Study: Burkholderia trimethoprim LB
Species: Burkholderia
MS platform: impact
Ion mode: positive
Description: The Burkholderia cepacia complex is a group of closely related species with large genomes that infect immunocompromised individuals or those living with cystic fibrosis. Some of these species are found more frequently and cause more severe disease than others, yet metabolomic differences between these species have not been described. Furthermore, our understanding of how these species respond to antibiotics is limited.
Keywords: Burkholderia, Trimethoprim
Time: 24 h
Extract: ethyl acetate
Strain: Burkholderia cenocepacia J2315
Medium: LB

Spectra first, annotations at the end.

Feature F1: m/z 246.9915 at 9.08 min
strong (>30%): 216.945 [C7H5O2S3+ loss of C2H6] 230.961 [C8H7O2S3+ loss of CH4] 231.969 [C8H8O2S3+•] 246.992 [precursor]
medium (5-30%): 120.081 157.014 185.009 [C8H9OS2+ loss of CH2OS] 213.004 [C9H9O2S2+ loss of H2S] 218.941 232.970 233.964 245.129
Feature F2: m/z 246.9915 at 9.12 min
strong (>30%): 216.945 [C7H5O2S3+ loss of C2H6] 230.960 [C8H7O2S3+ loss of CH4] 231.969 [C8H8O2S3+•] 246.992 [precursor]
medium (5-30%): 120.080 157.014 185.010 [C8H9OS2+ loss of CH2OS] 188.951 213.004 [C9H9O2S2+ loss of H2S] 217.948 218.940 232.970 233.965 245.130
Feature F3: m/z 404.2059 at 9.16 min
strong (>30%): 105.070 [C8H9+] 119.049 [C8H7O+] 121.064 [C8H9O+]
medium (5-30%): 91.053 [C7H7+] 93.069 [C7H9+] 106.072 111.043 120.052 129.055 [C6H9O3+] 147.065 [C6H11O4+] 265.108 [C14H17O5+] 267.122 [C14H19O5+] 283.119 387.180 [C22H27O6+ loss of NH3]
Feature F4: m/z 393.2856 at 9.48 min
strong (>30%): 376.260 [C21H34N3O3+ loss of NH3]
medium (5-30%): 209.129 [C11H17N2O2+] 275.176 [C16H23N2O2+] 292.203 [C18H28O3+•] 293.188 302.187 [C19H26O3+•] 377.264
weak (<5%): 218.130
Feature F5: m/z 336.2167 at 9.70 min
strong (>30%): 136.076 [C8H10NO+ tyrosine immonium] 182.081 [C9H12NO3+ (*NC(Cc1ccc(O)cc1)C(=O)O)]
medium (5-30%): 91.054 [C7H7+ benzyl/tropylium] 119.049 [C8H7O+] 123.044 [C7H7O2+] 137.080 147.045 [C9H7O2+] 165.055 [C9H9O3+ (*C(Cc1ccc(O)cc1)C(=O)O)] 183.086
weak (<5%): 95.086 [C7H11+] 155.145
Feature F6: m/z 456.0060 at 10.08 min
strong (>30%): 456.007 [precursor]
medium (5-30%): 360.993 361.996 363.008 394.979 410.001 [C13H4F3N7O4P+ loss of CH2O2] 437.996
weak (<5%): 198.989
Feature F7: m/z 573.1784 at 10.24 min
strong (>30%): 91.054 [C7H7+] 119.085 [C9H11+] 573.180 [precursor]
medium (5-30%): 120.089 377.056 455.102 [C22H12FN8O3+] 495.133 [C25H16FN8O3+ loss of C6H6]
weak (<5%): 83.048
Feature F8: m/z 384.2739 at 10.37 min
strong (>30%): 90.055 [C3H8NO2+] 366.265 [C21H36NO4+ loss of H2O]
medium (5-30%): 81.069 [C6H9+] 83.085 [C6H11+] 93.069 [C7H9+] 95.085 [C7H11+] 107.085 [C8H11+] 121.102 [C9H13+] 135.118 [C10H15+] 147.118 277.218 348.254 [C21H34NO3+ loss of 2 H2O] 367.269 384.277 [precursor]
Feature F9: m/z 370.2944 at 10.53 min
strong (>30%): 90.054 [C3H8NO2+] 352.285 [C21H38NO3+ loss of H2O] 370.295 [precursor]
medium (5-30%): 72.043 81.069 [C6H9+] 83.085 [C6H11+] 91.056 95.085 [C7H11+] 109.101 [C8H13+] 334.275 [C21H36NO2+ loss of 2 H2O] 353.289
weak (<5%): 93.069 [C7H9+] 97.101 [C7H13+] 121.102
Feature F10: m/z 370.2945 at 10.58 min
strong (>30%): 90.054 [C3H8NO2+] 352.285 [C21H38NO3+ loss of H2O] 370.295 [precursor]
medium (5-30%): 72.043 81.069 [C6H9+] 83.085 95.085 [C7H11+] 109.101 [C8H13+] 334.275 [C21H36NO2+ loss of 2 H2O] 353.289
weak (<5%): 91.056 93.069 [C7H9+] 97.101 [C7H13+] 121.101 [C9H13+]
Feature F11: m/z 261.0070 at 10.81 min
strong (>30%): 199.025 [C9H11OS2+ loss of CH2OS] 211.996 [C9H8O2S2+•] 227.020 [C10H11O2S2+ loss of H2S] 230.961 [C8H7O2S3+ loss of C2H6] 245.984 [C9H10O2S3+•] 261.008 [precursor]
medium (5-30%): 123.026 [C7H7S+] 124.034 [C7H8S+•] 171.030 [C8H11S2+ loss of C2H2O2S] 184.002 [C8H8OS2+•] 185.009 [C8H9OS2+ loss of C2H4OS] 198.988 [C8H7O2S2+ loss of C2H6S] 213.003 [C9H9O2S2+ loss of CH4S] 235.087
Feature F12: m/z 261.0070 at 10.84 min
strong (>30%): 199.025 [C9H11OS2+ loss of CH2OS] 211.996 [C9H8O2S2+•] 227.020 [C10H11O2S2+ loss of H2S] 230.961 [C8H7O2S3+ loss of C2H6] 245.984 [C9H10O2S3+•] 261.007 [precursor]
medium (5-30%): 123.026 [C7H7S+] 124.034 [C7H8S+•] 138.049 [C8H10S+•] 171.030 [C8H11S2+ loss of C2H2O2S] 184.001 [C8H8OS2+•] 198.988 [C8H7O2S2+ loss of C2H6S] 213.003 [C9H9O2S2+ loss of CH4S] 214.010
Feature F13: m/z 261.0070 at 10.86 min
strong (>30%): 199.025 [C9H11OS2+ loss of CH2OS] 211.996 [C9H8O2S2+•] 227.020 [C10H11O2S2+ loss of H2S] 230.961 [C8H7O2S3+ loss of C2H6] 245.984 [C9H10O2S3+•] 261.007 [precursor]
medium (5-30%): 123.026 [C7H7S+] 124.034 [C7H8S+•] 138.050 [C8H10S+•] 171.030 [C8H11S2+ loss of C2H2O2S] 184.001 [C8H8OS2+•] 185.008 [C8H9OS2+ loss of C2H4OS] 198.989 [C8H7O2S2+ loss of C2H6S] 213.003 [C9H9O2S2+ loss of CH4S]
Feature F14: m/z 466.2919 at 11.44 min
strong (>30%): 325.274 [C20H37O3+]
medium (5-30%): 83.085 [C6H11+] 95.085 98.984 [H4O4P+] 216.065 294.280 [C19H36NO+] 326.277 405.241 [C20H38O6P+ loss of C2H7NO] 448.282 [C22H43NO6P+ loss of H2O] 466.293 [precursor]
weak (<5%): 81.069 [C6H9+] 93.069 97.101 [C7H13+] 155.011 [C3H8O5P+]
Feature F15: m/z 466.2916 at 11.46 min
strong (>30%): 325.274 [C20H37O3+]
medium (5-30%): 81.070 [C6H9+] 83.085 [C6H11+] 95.085 [C7H11+] 98.984 [H4O4P+] 216.064 [C5H15NO6P+] 294.278 [C19H36NO+] 326.279 405.242 448.283 [C22H43NO6P+ loss of H2O] 466.292 [precursor]
weak (<5%): 109.102 [C8H13+] 121.102 [C9H13+] 155.011 [C3H8O5P+]
Feature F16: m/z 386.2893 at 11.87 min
strong (>30%): 90.054 [C3H8NO2+] 368.280 [C21H38NO4+ loss of H2O] 386.291 [precursor]
medium (5-30%): 72.043 [C3H6NO+] 83.084 95.085 [C7H11+] 97.101 [C7H13+] 121.101 [C9H13+] 219.211 [C16H27+] 237.222 [C16H29O+] 255.232 [C16H31O2+] 326.270 [C19H36NO3+ loss of C2H4O2] 344.281 369.284
Feature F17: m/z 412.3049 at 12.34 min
strong (>30%): 90.054 [C3H8NO2+] 394.296 [C23H40NO4+ loss of H2O] 412.306 [precursor]
medium (5-30%): 81.069 [C6H9+] 83.085 [C6H11+] 95.085 [C7H11+] 109.101 [C8H13+] 121.101 [C9H13+] 263.238 [C18H31O+] 281.248 [C18H33O2+] 323.259 [C20H35O3+ loss of C3H7NO2] 352.285 [C21H38NO3+ loss of C2H4O2] 370.296 [C21H40NO4+ loss of C2H2O] 395.299
Feature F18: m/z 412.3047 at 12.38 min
strong (>30%): 90.054 [C3H8NO2+] 394.295 [C23H40NO4+ loss of H2O] 412.306 [precursor]
medium (5-30%): 72.043 81.069 [C6H9+] 83.085 [C6H11+] 95.085 [C7H11+] 97.101 [C7H13+] 109.101 [C8H13+] 263.238 [C18H31O+] 323.259 [C20H35O3+ loss of C3H7NO2] 352.285 [C21H38NO3+ loss of C2H4O2] 370.295 [C21H40NO4+ loss of C2H2O] 395.299
Feature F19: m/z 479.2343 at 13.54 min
strong (>30%): 263.125 [C13H20NaO4+] 479.236 [precursor]
medium (5-30%): 81.069 [C6H9+] 123.117 [C9H15+] 141.016 [C4H6NaO4+] 265.104 310.126 [C13H21NNaO6+] 385.236 432.235
weak (<5%): 124.121 264.130 433.240
Feature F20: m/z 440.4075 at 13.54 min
strong (>30%): 283.264 [C18H35O2+] 440.409 [precursor]
medium (5-30%): 102.091 [C5H12NO+] 284.266 340.320 [C21H42NO2+]
weak (<5%): 84.079 85.065 [C5H9O+]

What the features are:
F1 (246.9915): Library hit: CSC1=CC(=O)C(SC)=C(SC)C1=O; C9H10O2S3; [M+H]+. Class: Organic oxygen compounds > Organooxygen compounds.
F2 (246.9915): Level 2: C9H10O2S3 | [M+H]+ | CSC1=CC(=O)C(SC)=C(SC)C1=O. Class: Organooxygen compounds.
F3 (404.2059): Ion C22H30NO6+, likely [M+NH4]+ of C22H26O6; structure open. Confidence 0.95.
Candidates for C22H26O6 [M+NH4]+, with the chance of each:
  Cc1ccc(C2OC3COC(c4ccc(C)cc4)OC3C(C(O)CO)O2)cc1: 38%
  Cc1ccc(C2OCC(C(O)C(O)C3COC(c4ccc(C)cc4)O3)O2)cc1: 7%
  Cc1ccccc1C1OC2COC(c3ccccc3C)OC2C(C(O)CO)O1: 4%
  Cc1ccc(C2OCC(C3OC(c4ccc(C)cc4)OC3C(O)CO)O2)cc1: 4%
  Cc1cccc(C2OC3COC(c4cccc(C)c4)OC3C(C(O)CO)O2)c1: 3%
  not listed: 44%
F4 (393.2856): The ion is C21H37N4O3+. Class: Benzene and substituted derivatives.
F5 (336.2167): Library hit: C10:0 N-Acyl Tyrosine; C19H29NO4; [M+H]+; CCCCCCCCCC(=O)NC(Cc1ccc(O)cc1)C(=O)O. Belongs to Organic acids and derivatives / Carboxylic acids and derivatives.
F6 (456.0060): Ion C14H6F3N7O6P+; neutral C14H5F3N7O6P, RDBE 15; structure open.
F7 (573.1784): Precursor ion composition C31H22FN8O3+; no structure assigned.
F8 (384.2739): Ion C21H38NO5+, likely [M+H]+ of C21H37NO5; structure open. Confidence 0.90.
F9 (370.2944): The ion is C21H40NO4+. Confidence 1.00.
F10 (370.2945): The ion is C21H40NO4+.
F11 (261.0070): Ion C10H13O2S3+, likely [M+H]+ of C10H12O2S3; structure open. Class: Organooxygen compounds.
Candidates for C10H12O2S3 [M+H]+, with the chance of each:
  CSC1=C(C)C(=O)C(SC)=C(SC)C1=O: 30%
  CSC1=C(C)C(SC)=C(SC)C(=O)C1=O (in silico): 3%
  not listed: 67%
F12 (261.0070): The ion is C10H13O2S3+. Class: Organooxygen compounds.
F13 (261.0070): Ion C10H13O2S3+, likely [M+H]+ of C10H12O2S3; structure open. Class: Organooxygen compounds.
Candidates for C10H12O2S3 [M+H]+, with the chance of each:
  CSC1=C(C)C(=O)C(SC)=C(SC)C1=O: 30%
  CSC1=C(C)C(SC)=C(SC)C(=O)C1=O (in silico): 3%
  not listed: 67%
F14 (466.2919): [M+H]+ of LPE 17:1, C22H44NO7P (rule-based lipid annotation).
F15 (466.2916): [M+H]+ of LPE 17:1, C22H44NO7P (rule-based lipid annotation).
F16 (386.2893): Ion C21H40NO5+, likely [M+H]+ of C21H39NO5; structure open. Confidence 0.98.
F17 (412.3049): The ion is C23H42NO5+. Class: Carboxylic acids and derivatives.
F18 (412.3047): The ion is C23H42NO5+. Class: Carboxylic acids and derivatives.
F19 (479.2343): Ion C22H36N2NaO8+, likely [M+Na]+ of C22H36N2O8; structure open. Class: Prenol lipids. Confidence 0.93.
F20 (440.4075): Ion C27H54NO3+, likely [M+H]+ of C27H53NO3; structure open. Confidence 0.95.
Candidates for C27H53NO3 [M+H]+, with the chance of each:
  CCCCCCCCCCCCCCCC(=O)OCCN1C(C)(C)CC(O)CC1(C)C (in silico): 20%
  not listed: 80%
